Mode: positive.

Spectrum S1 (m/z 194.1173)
194.117 1.000 <precursor>
135.044 0.526 <C8H7O2+>
149.071 0.121
89.060 0.086
170.973 0.053
136.047 0.044
177.068 0.039
109.960 0.034
142.980 0.033
107.050 0.029 <C7H7O+>
188.927 0.027
141.972 0.025
133.087 0.024
150.027 0.023
151.087 0.017
124.077 0.014
121.077 0.013
106.066 0.012
Composition C11H16NO2+; not identified further. Observed at 112 s.

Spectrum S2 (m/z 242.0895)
242.089 1.000 <precursor>
155.072 0.088
180.046 0.076
114.093 0.062
112.077 0.026 <C6H10NO+>
179.003 0.024
111.045 0.023 <C6H7O2+>
225.066 0.021 <C11H10N2NaO2+>
99.045 0.018 <C5H7O2+>
202.109 0.018
208.886 0.018
79.055 0.016 <C6H7+>
102.093 0.015
84.082 0.013 <C5H10N+>
77.058 0.013
Composition C11H13N3NaO2+; not identified further. This ion alone may not settle the call. Observed at 114 s.

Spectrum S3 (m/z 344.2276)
89.060 1.000 <C4H9O2+ (piece *CCOCCO)>
133.086 0.774
327.201 0.426 <C14H31O8+>
177.112 0.192 <C8H17O4+ (piece *CCOCCOCCOCCO)>
328.204 0.087
134.089 0.060
90.063 0.051
155.070 0.047
239.148 0.040 <C10H23O6+ (piece *OCCOCCOCCOCCOCCO)>
151.086 0.038
87.045 0.032
107.070 0.031
283.174 0.027
123.092 0.025
221.138 0.022
173.081 0.020
178.115 0.018
heptaethylene glycol, OCCOCCOCCOCCOCCOCCOCCO; C14H30O8, [M+NH4]+. No standard was run. Class: Organooxygen compounds. Observed at 114 s.
Structure candidates for C14H30O8 [M+NH4]+, most likely first: 0.96 heptaethylene glycol, OCCOCCOCCOCCOCCOCCOCCO; 0.04 other

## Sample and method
Species: Homo sapiens
Instrument: Q Exactive
Preparation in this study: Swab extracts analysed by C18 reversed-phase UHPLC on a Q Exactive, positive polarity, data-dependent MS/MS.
Study design: Swabs from human lips, tongue and teeth were profiled by LC-MS/MS to build a 3D spatial map of mouth metabolites.
Method: C18 RP-UHPLC, Q Exactive, positive mode
Material: mouth swab
Dataset: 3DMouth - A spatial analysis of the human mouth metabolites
